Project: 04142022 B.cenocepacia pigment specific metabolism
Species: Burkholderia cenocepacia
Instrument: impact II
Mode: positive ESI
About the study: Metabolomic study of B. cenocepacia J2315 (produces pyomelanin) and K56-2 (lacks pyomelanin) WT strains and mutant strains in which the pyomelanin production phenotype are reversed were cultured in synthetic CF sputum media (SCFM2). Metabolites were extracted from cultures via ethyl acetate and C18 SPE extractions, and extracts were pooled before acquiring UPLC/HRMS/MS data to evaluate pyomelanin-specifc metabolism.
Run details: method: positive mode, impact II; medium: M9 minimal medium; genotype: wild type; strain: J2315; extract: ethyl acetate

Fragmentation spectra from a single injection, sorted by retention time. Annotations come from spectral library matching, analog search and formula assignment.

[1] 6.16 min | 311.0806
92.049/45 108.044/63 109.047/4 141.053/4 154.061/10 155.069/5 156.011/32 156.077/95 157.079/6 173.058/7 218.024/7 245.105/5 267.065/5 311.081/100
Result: C12H14N4O4S, seen as [M+H]+. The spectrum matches Sulfadimethoxine, COc1cc(NS(=O)(=O)c2ccc(N)cc2)nc(OC)n1 (MSI level 2). Could also be Sulfadoxine (COc1ncnc(NS(=O)(=O)c2ccc(N)cc2)c1OC).
Assigned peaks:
- 92.049 = C6H6N+
- 108.044 = C6H6NO+
- 154.061 = C6H8N3O2+ (loss of C6H7NO2S)
- 156.011 = C6H6NO2S+ (loss of C6H9N3O2)
- 156.077 = C6H10N3O2+ (loss of C6H5NO2S)
- 218.024 = C6H8N3O4S+ (loss of C6H7N)
- 311.081 = C12H15N4O4S+ precursor

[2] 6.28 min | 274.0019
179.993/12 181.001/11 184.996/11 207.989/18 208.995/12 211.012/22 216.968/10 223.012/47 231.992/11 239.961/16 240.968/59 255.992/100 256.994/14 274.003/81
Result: C10H11NO2S3, [M+H]+: 7-hydroxy-5,8-bis(methylsulanyl)-4H-1,4-benzothiazin-3-one or an isomer (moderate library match). CSc1cc(O)c(SC)c2c1NC(=O)CS2.
Assigned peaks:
- 179.993 = C8H6NS2+ (loss of C2H6O2S)
- 181.001 = C8H7NS2+•
- 184.996 = C7H7NOS2+•
- 207.989 = C9H6NOS2+ (loss of CH6OS)
- 208.995 = C9H7NOS2+•
- 216.968 = C7H7NOS3+•
- 223.012 = C10H9NOS2+•
- 231.992 = C8H10NOS3+ (loss of C2H2O)
- 239.961 = C9H6NOS3+ (loss of CH6O)
- 240.968 = C9H7NOS3+•
- 255.992 = C10H10NOS3+ (loss of H2O)
- 274.003 = C10H12NO2S3+ precursor

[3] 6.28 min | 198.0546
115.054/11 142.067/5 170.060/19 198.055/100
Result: Likely formula C12H7NO2 ([M+H]+, ion C12H8NO2+). Estimated probability 0.96.
Assigned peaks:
- 115.054 = C9H7+ (loss of C3HNO2)
- 170.060 = C11H8NO+ (loss of CO)
- 198.055 = C12H8NO2+ precursor

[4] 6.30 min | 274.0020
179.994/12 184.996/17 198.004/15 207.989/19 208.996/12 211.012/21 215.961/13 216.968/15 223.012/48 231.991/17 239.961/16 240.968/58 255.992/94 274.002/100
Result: Putatively 7-hydroxy-5,8-bis(methylsulanyl)-4H-1,4-benzothiazin-3-one (C10H11NO2S3, [M+H]+): CSc1cc(O)c(SC)c2c1NC(=O)CS2.
Assigned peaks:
- 179.994 = C8H6NS2+ (loss of C2H6O2S)
- 184.996 = C7H7NOS2+•
- 198.004 = C8H8NOS2+ (loss of C2H4OS)
- 207.989 = C9H6NOS2+ (loss of CH6OS)
- 208.996 = C9H7NOS2+•
- 215.961 = C7H6NOS3+ (loss of C3H6O)
- 216.968 = C7H7NOS3+•
- 223.012 = C10H9NOS2+•
- 231.991 = C8H10NOS3+ (loss of C2H2O)
- 239.961 = C9H6NOS3+ (loss of CH6O)
- 240.968 = C9H7NOS3+•
- 255.992 = C10H10NOS3+ (loss of H2O)
- 274.002 = C10H12NO2S3+ precursor

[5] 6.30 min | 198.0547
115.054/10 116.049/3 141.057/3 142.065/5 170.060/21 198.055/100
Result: Likely formula C12H7NO2 ([M+H]+, ion C12H8NO2+). Estimated probability 0.96.
Assigned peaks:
- 115.054 = C9H7+ (loss of C3HNO2)
- 116.049 = C8H6N+ (loss of C4H2O2)
- 141.057 = C10H7N+•
- 142.065 = C10H8N+ (loss of C2O2)
- 170.060 = C11H8NO+ (loss of CO)
- 198.055 = C12H8NO2+ precursor

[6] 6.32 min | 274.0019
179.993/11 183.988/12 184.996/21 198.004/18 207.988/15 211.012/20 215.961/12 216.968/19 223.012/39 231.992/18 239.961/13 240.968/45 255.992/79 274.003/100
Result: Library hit: 7-hydroxy-5,8-bis(methylsulanyl)-4H-1,4-benzothiazin-3-one; C10H11NO2S3; [M+H]+; CSc1cc(O)c(SC)c2c1NC(=O)CS2.
Assigned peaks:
- 179.993 = C8H6NS2+ (loss of C2H6O2S)
- 183.988 = C7H6NOS2+ (loss of C3H6OS)
- 184.996 = C7H7NOS2+•
- 198.004 = C8H8NOS2+ (loss of C2H4OS)
- 207.988 = C9H6NOS2+ (loss of CH6OS)
- 215.961 = C7H6NOS3+ (loss of C3H6O)
- 216.968 = C7H7NOS3+•
- 223.012 = C10H9NOS2+•
- 231.992 = C8H10NOS3+ (loss of C2H2O)
- 239.961 = C9H6NOS3+ (loss of CH6O)
- 240.968 = C9H7NOS3+•
- 255.992 = C10H10NOS3+ (loss of H2O)
- 274.003 = C10H12NO2S3+ precursor

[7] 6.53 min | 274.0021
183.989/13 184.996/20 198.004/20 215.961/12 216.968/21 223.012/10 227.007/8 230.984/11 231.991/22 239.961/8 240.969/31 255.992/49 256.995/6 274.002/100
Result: Neutral formula C10H11NO2S3 ([M+H]+); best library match 7-hydroxy-5,8-bis(methylsulanyl)-4H-1,4-benzothiazin-3-one, SMILES c1c(O)c(SC)c2c(c1SC)NC(=O)CS2.
Assigned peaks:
- 183.989 = C7H6NOS2+ (loss of C3H6OS)
- 184.996 = C7H7NOS2+•
- 198.004 = C8H8NOS2+ (loss of C2H4OS)
- 215.961 = C7H6NOS3+ (loss of C3H6O)
- 216.968 = C7H7NOS3+•
- 223.012 = C10H9NOS2+•
- 227.007 = C9H9NO2S2+•
- 230.984 = C8H9NOS3+•
- 231.991 = C8H10NOS3+ (loss of C2H2O)
- 239.961 = C9H6NOS3+ (loss of CH6O)
- 240.969 = C9H7NOS3+•
- 255.992 = C10H10NOS3+ (loss of H2O)
- 274.002 = C10H12NO2S3+ precursor

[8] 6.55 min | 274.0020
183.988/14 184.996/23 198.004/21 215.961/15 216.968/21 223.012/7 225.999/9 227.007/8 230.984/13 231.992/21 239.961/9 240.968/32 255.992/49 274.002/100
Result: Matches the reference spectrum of 7-hydroxy-5,8-bis(methylsulanyl)-4H-1,4-benzothiazin-3-one. Formula C10H11NO2S3, ion [M+H]+, structure CSc1cc(O)c(SC)c2c1NC(=O)CS2.
Assigned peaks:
- 183.988 = C7H6NOS2+ (loss of C3H6OS)
- 184.996 = C7H7NOS2+•
- 198.004 = C8H8NOS2+ (loss of C2H4OS)
- 215.961 = C7H6NOS3+ (loss of C3H6O)
- 216.968 = C7H7NOS3+•
- 223.012 = C10H9NOS2+•
- 225.999 = C9H8NO2S2+ (loss of CH4S)
- 227.007 = C9H9NO2S2+•
- 230.984 = C8H9NOS3+•
- 231.992 = C8H10NOS3+ (loss of C2H2O)
- 239.961 = C9H6NOS3+ (loss of CH6O)
- 240.968 = C9H7NOS3+•
- 255.992 = C10H10NOS3+ (loss of H2O)
- 274.002 = C10H12NO2S3+ precursor

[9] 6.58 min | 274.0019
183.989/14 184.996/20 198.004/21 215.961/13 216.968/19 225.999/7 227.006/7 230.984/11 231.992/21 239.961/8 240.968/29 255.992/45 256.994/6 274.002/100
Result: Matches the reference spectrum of 7-hydroxy-5,8-bis(methylsulanyl)-4H-1,4-benzothiazin-3-one. Formula C10H11NO2S3, ion [M+H]+, structure c12c(SC)cc(O)c(SC)c1SCC(=O)N2.
Assigned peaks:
- 183.989 = C7H6NOS2+ (loss of C3H6OS)
- 184.996 = C7H7NOS2+•
- 198.004 = C8H8NOS2+ (loss of C2H4OS)
- 215.961 = C7H6NOS3+ (loss of C3H6O)
- 216.968 = C7H7NOS3+•
- 225.999 = C9H8NO2S2+ (loss of CH4S)
- 227.006 = C9H9NO2S2+•
- 230.984 = C8H9NOS3+•
- 231.992 = C8H10NOS3+ (loss of C2H2O)
- 239.961 = C9H6NOS3+ (loss of CH6O)
- 240.968 = C9H7NOS3+•
- 255.992 = C10H10NOS3+ (loss of H2O)
- 274.002 = C10H12NO2S3+ precursor

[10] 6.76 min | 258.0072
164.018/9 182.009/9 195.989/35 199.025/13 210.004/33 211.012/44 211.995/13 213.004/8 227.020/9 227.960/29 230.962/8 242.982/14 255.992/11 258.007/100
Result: Likely formula C10H11NOS3 ([M+H]+, ion C10H12NOS3+). Estimated probability 0.96.
Assigned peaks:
- 182.009 = C8H8NS2+ (loss of C2H4OS)
- 195.989 = C8H6NOS2+ (loss of C2H6S)
- 199.025 = C9H11OS2+ (loss of CHNS)
- 210.004 = C9H8NOS2+ (loss of CH4S)
- 211.012 = C9H9NOS2+•
- 227.960 = C8H6NOS3+ (loss of C2H6)
- 242.982 = C9H9NOS3+•
- 258.007 = C10H12NOS3+ precursor

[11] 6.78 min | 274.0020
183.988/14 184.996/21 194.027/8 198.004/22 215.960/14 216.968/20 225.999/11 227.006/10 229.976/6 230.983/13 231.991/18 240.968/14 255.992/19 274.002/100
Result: Neutral formula C10H11NO2S3 ([M+H]+); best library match 7-hydroxy-5,8-bis(methylsulanyl)-4H-1,4-benzothiazin-3-one, SMILES CSc1cc(O)c(SC)c2c1NC(=O)CS2.
Assigned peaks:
- 183.988 = C7H6NOS2+ (loss of C3H6OS)
- 184.996 = C7H7NOS2+•
- 194.027 = C9H8NO2S+ (loss of CH4S2)
- 198.004 = C8H8NOS2+ (loss of C2H4OS)
- 215.960 = C7H6NOS3+ (loss of C3H6O)
- 216.968 = C7H7NOS3+•
- 225.999 = C9H8NO2S2+ (loss of CH4S)
- 227.006 = C9H9NO2S2+•
- 229.976 = C8H8NOS3+ (loss of C2H4O)
- 230.983 = C8H9NOS3+•
- 231.991 = C8H10NOS3+ (loss of C2H2O)
- 240.968 = C9H7NOS3+•
- 255.992 = C10H10NOS3+ (loss of H2O)
- 274.002 = C10H12NO2S3+ precursor

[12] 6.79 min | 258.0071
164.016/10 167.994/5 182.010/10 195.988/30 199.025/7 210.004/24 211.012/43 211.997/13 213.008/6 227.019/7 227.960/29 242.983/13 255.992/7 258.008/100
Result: Likely formula C10H11NOS3 ([M+H]+, ion C10H12NOS3+). Estimated probability 0.97.
Assigned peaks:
- 164.016 = C8H6NOS+ (loss of C2H6S2)
- 167.994 = C7H6NS2+ (loss of C3H6OS)
- 182.010 = C8H8NS2+ (loss of C2H4OS)
- 195.988 = C8H6NOS2+ (loss of C2H6S)
- 199.025 = C9H11OS2+ (loss of CHNS)
- 210.004 = C9H8NOS2+ (loss of CH4S)
- 211.012 = C9H9NOS2+•
- 227.960 = C8H6NOS3+ (loss of C2H6)
- 242.983 = C9H9NOS3+•
- 258.008 = C10H12NOS3+ precursor

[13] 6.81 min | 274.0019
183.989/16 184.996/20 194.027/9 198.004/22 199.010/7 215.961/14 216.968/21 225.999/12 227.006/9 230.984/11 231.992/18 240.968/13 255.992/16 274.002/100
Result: C10H11NO2S3, [M+H]+: 7-hydroxy-5,8-bis(methylsulanyl)-4H-1,4-benzothiazin-3-one or an isomer (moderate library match). CSc1cc(O)c(SC)c2c1NC(=O)CS2.
Assigned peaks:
- 183.989 = C7H6NOS2+ (loss of C3H6OS)
- 184.996 = C7H7NOS2+•
- 194.027 = C9H8NO2S+ (loss of CH4S2)
- 198.004 = C8H8NOS2+ (loss of C2H4OS)
- 215.961 = C7H6NOS3+ (loss of C3H6O)
- 216.968 = C7H7NOS3+•
- 225.999 = C9H8NO2S2+ (loss of CH4S)
- 227.006 = C9H9NO2S2+•
- 230.984 = C8H9NOS3+•
- 231.992 = C8H10NOS3+ (loss of C2H2O)
- 240.968 = C9H7NOS3+•
- 255.992 = C10H10NOS3+ (loss of H2O)
- 274.002 = C10H12NO2S3+ precursor

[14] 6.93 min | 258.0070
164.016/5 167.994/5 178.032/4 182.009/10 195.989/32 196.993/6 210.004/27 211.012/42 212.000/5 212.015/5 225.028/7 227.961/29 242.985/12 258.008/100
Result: Likely formula C10H11NOS3 ([M+H]+, ion C10H12NOS3+). Estimated probability 0.98.
Assigned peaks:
- 164.016 = C8H6NOS+ (loss of C2H6S2)
- 167.994 = C7H6NS2+ (loss of C3H6OS)
- 178.032 = C9H8NOS+ (loss of CH4S2)
- 182.009 = C8H8NS2+ (loss of C2H4OS)
- 195.989 = C8H6NOS2+ (loss of C2H6S)
- 210.004 = C9H8NOS2+ (loss of CH4S)
- 211.012 = C9H9NOS2+•
- 225.028 = C10H11NOS2+•
- 227.961 = C8H6NOS3+ (loss of C2H6)
- 242.985 = C9H9NOS3+•
- 258.008 = C10H12NOS3+ precursor

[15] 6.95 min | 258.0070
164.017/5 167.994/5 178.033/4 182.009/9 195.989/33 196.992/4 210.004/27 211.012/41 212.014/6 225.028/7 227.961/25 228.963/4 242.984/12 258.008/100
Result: Likely formula C10H11NOS3 ([M+H]+, ion C10H12NOS3+). Estimated probability 0.98.
Assigned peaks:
- 164.017 = C8H6NOS+ (loss of C2H6S2)
- 167.994 = C7H6NS2+ (loss of C3H6OS)
- 178.033 = C9H8NOS+ (loss of CH4S2)
- 182.009 = C8H8NS2+ (loss of C2H4OS)
- 195.989 = C8H6NOS2+ (loss of C2H6S)
- 210.004 = C9H8NOS2+ (loss of CH4S)
- 211.012 = C9H9NOS2+•
- 225.028 = C10H11NOS2+•
- 227.961 = C8H6NOS3+ (loss of C2H6)
- 242.984 = C9H9NOS3+•
- 258.008 = C10H12NOS3+ precursor

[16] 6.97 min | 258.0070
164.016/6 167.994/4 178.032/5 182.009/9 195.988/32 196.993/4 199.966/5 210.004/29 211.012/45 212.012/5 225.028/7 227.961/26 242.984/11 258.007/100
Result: Likely formula C10H11NOS3 ([M+H]+, ion C10H12NOS3+). Estimated probability 0.98.
Assigned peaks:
- 164.016 = C8H6NOS+ (loss of C2H6S2)
- 167.994 = C7H6NS2+ (loss of C3H6OS)
- 178.032 = C9H8NOS+ (loss of CH4S2)
- 182.009 = C8H8NS2+ (loss of C2H4OS)
- 195.988 = C8H6NOS2+ (loss of C2H6S)
- 199.966 = C7H6NS3+ (loss of C3H6O)
- 210.004 = C9H8NOS2+ (loss of CH4S)
- 211.012 = C9H9NOS2+•
- 225.028 = C10H11NOS2+•
- 227.961 = C8H6NOS3+ (loss of C2H6)
- 242.984 = C9H9NOS3+•
- 258.007 = C10H12NOS3+ precursor

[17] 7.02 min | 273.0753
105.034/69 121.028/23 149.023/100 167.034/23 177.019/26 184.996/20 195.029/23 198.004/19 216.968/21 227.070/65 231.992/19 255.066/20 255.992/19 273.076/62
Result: Likely formula C15H12O5 ([M+H]+, ion C15H13O5+). Estimated probability 0.99.
Assigned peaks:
- 105.034 = C7H5O+ (loss of C8H8O4)
- 121.028 = C7H5O2+ (loss of C8H8O3)
- 149.023 = C8H5O3+ (loss of C7H8O2)
- 167.034 = C8H7O4+ (loss of C7H6O)
- 177.019 = C9H5O4+ (loss of C6H8O)
- 195.029 = C9H7O5+ (loss of C6H6)
- 227.070 = C14H11O3+ (loss of CH2O2)
- 255.066 = C15H11O4+ (loss of H2O)
- 273.076 = C15H13O5+ precursor

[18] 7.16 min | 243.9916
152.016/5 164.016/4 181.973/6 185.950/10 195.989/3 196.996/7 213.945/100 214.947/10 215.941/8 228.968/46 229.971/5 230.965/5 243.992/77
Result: Likely formula C9H9NOS3 ([M+H]+, ion C9H10NOS3+). Estimated probability 0.99.
Candidates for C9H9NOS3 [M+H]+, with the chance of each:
- CSc1nc2ccc(O)c(SC)c2s1 (in silico) (8%)
- CSc1cc(O)c2nc(SC)sc2c1 (in silico) (5%)
- CSc1nc2c(SC)cc(O)cc2s1 (in silico) (3%)
- none of these (84%)
Assigned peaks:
- 152.016 = C7H6NOS+ (loss of C2H4S2)
- 164.016 = C8H6NOS+ (loss of CH4S2)
- 181.973 = C7H4NOS2+ (loss of C2H6S)
- 185.950 = C6H4NS3+ (loss of C3H6O)
- 213.945 = C7H4NOS3+ (loss of C2H6)
- 228.968 = C8H7NOS3+•
- 243.992 = C9H10NOS3+ precursor

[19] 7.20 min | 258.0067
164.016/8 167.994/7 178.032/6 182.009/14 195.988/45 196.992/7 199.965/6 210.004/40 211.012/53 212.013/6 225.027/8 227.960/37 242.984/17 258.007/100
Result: Likely formula C10H11NOS3 ([M+H]+, ion C10H12NOS3+). Estimated probability 0.97.
Assigned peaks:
- 164.016 = C8H6NOS+ (loss of C2H6S2)
- 167.994 = C7H6NS2+ (loss of C3H6OS)
- 178.032 = C9H8NOS+ (loss of CH4S2)
- 182.009 = C8H8NS2+ (loss of C2H4OS)
- 195.988 = C8H6NOS2+ (loss of C2H6S)
- 199.965 = C7H6NS3+ (loss of C3H6O)
- 210.004 = C9H8NOS2+ (loss of CH4S)
- 211.012 = C9H9NOS2+•
- 225.027 = C10H11NOS2+•
- 227.960 = C8H6NOS3+ (loss of C2H6)
- 242.984 = C9H9NOS3+•
- 258.007 = C10H12NOS3+ precursor

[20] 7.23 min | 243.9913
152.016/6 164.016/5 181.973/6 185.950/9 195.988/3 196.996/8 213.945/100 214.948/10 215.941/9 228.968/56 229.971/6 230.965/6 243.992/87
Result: Likely formula C9H9NOS3 ([M+H]+, ion C9H10NOS3+). Estimated probability 0.99.
Candidates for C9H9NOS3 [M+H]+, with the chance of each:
- CSc1nc2ccc(O)c(SC)c2s1 (in silico) (8%)
- CSc1cc(O)c2nc(SC)sc2c1 (in silico) (5%)
- CSc1nc2c(SC)cc(O)cc2s1 (in silico) (3%)
- none of these (84%)
Assigned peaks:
- 152.016 = C7H6NOS+ (loss of C2H4S2)
- 164.016 = C8H6NOS+ (loss of CH4S2)
- 181.973 = C7H4NOS2+ (loss of C2H6S)
- 185.950 = C6H4NS3+ (loss of C3H6O)
- 213.945 = C7H4NOS3+ (loss of C2H6)
- 228.968 = C8H7NOS3+•
- 243.992 = C9H10NOS3+ precursor

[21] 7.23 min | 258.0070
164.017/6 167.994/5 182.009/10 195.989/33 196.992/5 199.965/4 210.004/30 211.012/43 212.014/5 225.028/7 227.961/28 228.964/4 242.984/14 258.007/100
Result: Likely formula C10H11NOS3 ([M+H]+, ion C10H12NOS3+). Estimated probability 0.97.
Assigned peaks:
- 164.017 = C8H6NOS+ (loss of C2H6S2)
- 167.994 = C7H6NS2+ (loss of C3H6OS)
- 182.009 = C8H8NS2+ (loss of C2H4OS)
- 195.989 = C8H6NOS2+ (loss of C2H6S)
- 199.965 = C7H6NS3+ (loss of C3H6O)
- 210.004 = C9H8NOS2+ (loss of CH4S)
- 211.012 = C9H9NOS2+•
- 225.028 = C10H11NOS2+•
- 227.961 = C8H6NOS3+ (loss of C2H6)
- 242.984 = C9H9NOS3+•
- 258.007 = C10H12NOS3+ precursor

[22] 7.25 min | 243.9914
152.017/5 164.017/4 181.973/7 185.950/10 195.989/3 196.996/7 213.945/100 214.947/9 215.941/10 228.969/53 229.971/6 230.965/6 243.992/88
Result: Likely formula C9H9NOS3 ([M+H]+, ion C9H10NOS3+). Estimated probability 0.99.
Candidates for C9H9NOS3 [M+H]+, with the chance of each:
- CSc1nc2ccc(O)c(SC)c2s1 (in silico) (8%)
- CSc1cc(O)c2nc(SC)sc2c1 (in silico) (5%)
- CSc1nc2c(SC)cc(O)cc2s1 (in silico) (3%)
- none of these (84%)
Assigned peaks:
- 152.017 = C7H6NOS+ (loss of C2H4S2)
- 164.017 = C8H6NOS+ (loss of CH4S2)
- 181.973 = C7H4NOS2+ (loss of C2H6S)
- 185.950 = C6H4NS3+ (loss of C3H6O)
- 213.945 = C7H4NOS3+ (loss of C2H6)
- 228.969 = C8H7NOS3+•
- 243.992 = C9H10NOS3+ precursor

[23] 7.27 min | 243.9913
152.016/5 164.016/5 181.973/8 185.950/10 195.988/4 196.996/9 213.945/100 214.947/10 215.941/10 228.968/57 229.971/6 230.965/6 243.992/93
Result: Likely formula C9H9NOS3 ([M+H]+, ion C9H10NOS3+). Estimated probability 0.99.
Candidates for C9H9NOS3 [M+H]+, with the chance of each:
- CSc1nc2ccc(O)c(SC)c2s1 (in silico) (8%)
- CSc1cc(O)c2nc(SC)sc2c1 (in silico) (5%)
- CSc1nc2c(SC)cc(O)cc2s1 (in silico) (3%)
- none of these (84%)
Assigned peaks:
- 152.016 = C7H6NOS+ (loss of C2H4S2)
- 164.016 = C8H6NOS+ (loss of CH4S2)
- 181.973 = C7H4NOS2+ (loss of C2H6S)
- 185.950 = C6H4NS3+ (loss of C3H6O)
- 213.945 = C7H4NOS3+ (loss of C2H6)
- 228.968 = C8H7NOS3+•
- 243.992 = C9H10NOS3+ precursor

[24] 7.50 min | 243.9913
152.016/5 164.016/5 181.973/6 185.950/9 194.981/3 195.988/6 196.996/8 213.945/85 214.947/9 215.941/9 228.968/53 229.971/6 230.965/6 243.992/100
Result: Likely formula C9H9NOS3 ([M+H]+, ion C9H10NOS3+). Estimated probability 0.99.
Candidates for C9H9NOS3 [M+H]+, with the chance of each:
- CSc1nc2ccc(O)c(SC)c2s1 (in silico) (8%)
- CSc1cc(O)c2nc(SC)sc2c1 (in silico) (5%)
- CSc1nc2c(SC)cc(O)cc2s1 (in silico) (3%)
- none of these (84%)
Assigned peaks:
- 152.016 = C7H6NOS+ (loss of C2H4S2)
- 164.016 = C8H6NOS+ (loss of CH4S2)
- 181.973 = C7H4NOS2+ (loss of C2H6S)
- 185.950 = C6H4NS3+ (loss of C3H6O)
- 195.988 = C8H6NOS2+ (loss of CH4S)
- 213.945 = C7H4NOS3+ (loss of C2H6)
- 228.968 = C8H7NOS3+•
- 243.992 = C9H10NOS3+ precursor

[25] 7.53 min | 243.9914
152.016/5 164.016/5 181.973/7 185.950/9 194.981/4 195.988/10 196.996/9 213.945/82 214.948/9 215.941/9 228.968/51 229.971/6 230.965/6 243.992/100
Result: Likely formula C9H9NOS3 ([M+H]+, ion C9H10NOS3+). Estimated probability 0.99.
Candidates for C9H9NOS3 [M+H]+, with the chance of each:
- CSc1nc2ccc(O)c(SC)c2s1 (in silico) (8%)
- CSc1cc(O)c2nc(SC)sc2c1 (in silico) (5%)
- CSc1nc2c(SC)cc(O)cc2s1 (in silico) (3%)
- none of these (84%)
Assigned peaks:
- 152.016 = C7H6NOS+ (loss of C2H4S2)
- 164.016 = C8H6NOS+ (loss of CH4S2)
- 181.973 = C7H4NOS2+ (loss of C2H6S)
- 185.950 = C6H4NS3+ (loss of C3H6O)
- 195.988 = C8H6NOS2+ (loss of CH4S)
- 196.996 = C8H7NOS2+•
- 213.945 = C7H4NOS3+ (loss of C2H6)
- 228.968 = C8H7NOS3+•
- 243.992 = C9H10NOS3+ precursor

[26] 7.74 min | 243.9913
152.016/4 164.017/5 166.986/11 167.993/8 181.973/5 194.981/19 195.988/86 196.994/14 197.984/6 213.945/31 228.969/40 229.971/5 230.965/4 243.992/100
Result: Likely formula C9H9NOS3 ([M+H]+, ion C9H10NOS3+). Likely class: Benzothiazoles. Estimated probability 0.97.
Candidates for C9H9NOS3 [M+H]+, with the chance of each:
- CSc1c(O)cc2scnc2c1SC (in silico) (7%)
- CSc1nc2ccc(O)c(SC)c2s1 (in silico) (4%)
- none of these (89%)
Assigned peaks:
- 152.016 = C7H6NOS+ (loss of C2H4S2)
- 164.017 = C8H6NOS+ (loss of CH4S2)
- 166.986 = C7H5NS2+•
- 167.993 = C7H6NS2+ (loss of C2H4OS)
- 181.973 = C7H4NOS2+ (loss of C2H6S)
- 194.981 = C8H5NOS2+•
- 195.988 = C8H6NOS2+ (loss of CH4S)
- 213.945 = C7H4NOS3+ (loss of C2H6)
- 228.969 = C8H7NOS3+•
- 243.992 = C9H10NOS3+ precursor

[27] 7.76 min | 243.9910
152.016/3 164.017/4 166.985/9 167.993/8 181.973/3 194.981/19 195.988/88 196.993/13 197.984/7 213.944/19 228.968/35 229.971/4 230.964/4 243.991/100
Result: Likely formula C9H9NOS3 ([M+H]+, ion C9H10NOS3+). Estimated probability 0.98.
Candidates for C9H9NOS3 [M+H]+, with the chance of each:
- CSc1c(O)cc2scnc2c1SC (in silico) (7%)
- CSc1nc2ccc(O)c(SC)c2s1 (in silico) (4%)
- none of these (89%)
Assigned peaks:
- 166.985 = C7H5NS2+•
- 167.993 = C7H6NS2+ (loss of C2H4OS)
- 194.981 = C8H5NOS2+•
- 195.988 = C8H6NOS2+ (loss of CH4S)
- 213.944 = C7H4NOS3+ (loss of C2H6)
- 228.968 = C8H7NOS3+•
- 243.991 = C9H10NOS3+ precursor

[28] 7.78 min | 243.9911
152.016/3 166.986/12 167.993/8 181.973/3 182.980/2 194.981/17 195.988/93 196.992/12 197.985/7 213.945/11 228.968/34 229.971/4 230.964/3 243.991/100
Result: Likely formula C9H9NOS3 ([M+H]+, ion C9H10NOS3+). Likely class: Benzothiazoles. Estimated probability 0.98.
Candidates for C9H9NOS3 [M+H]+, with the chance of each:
- CSc1c(O)cc2scnc2c1SC (in silico) (7%)
- CSc1nc2ccc(O)c(SC)c2s1 (in silico) (4%)
- none of these (89%)
Assigned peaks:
- 166.986 = C7H5NS2+•
- 167.993 = C7H6NS2+ (loss of C2H4OS)
- 194.981 = C8H5NOS2+•
- 195.988 = C8H6NOS2+ (loss of CH4S)
- 213.945 = C7H4NOS3+ (loss of C2H6)
- 228.968 = C8H7NOS3+•
- 243.991 = C9H10NOS3+ precursor

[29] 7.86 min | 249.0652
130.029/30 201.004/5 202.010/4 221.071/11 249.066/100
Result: Tryptanthrin, O=C1c2ccccc2-n2c1nc1ccccc1c2=O; C15H8N2O2, [M+H]+. No standard was run. Estimated probability 0.93.
Candidates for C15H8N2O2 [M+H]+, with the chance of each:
- Tryptanthrin, O=C1c2ccccc2-n2c1nc1ccccc1c2=O (93%)
- none of these (7%)
Assigned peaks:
- 221.071 = C14H9N2O+ (loss of CO)
- 249.066 = C15H9N2O2+ precursor

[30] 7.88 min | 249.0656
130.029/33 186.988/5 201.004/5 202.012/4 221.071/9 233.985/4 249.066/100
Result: Tryptanthrin, O=C1c2ccccc2-n2c1nc1ccccc1c2=O; C15H8N2O2, [M+H]+. No standard was run. Likely class: Diazanaphthalenes. Estimated probability 0.91.
Candidates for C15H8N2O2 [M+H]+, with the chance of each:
- Tryptanthrin, O=C1c2ccccc2-n2c1nc1ccccc1c2=O (91%)
- none of these (9%)
Assigned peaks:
- 221.071 = C14H9N2O+ (loss of CO)
- 249.066 = C15H9N2O2+ precursor
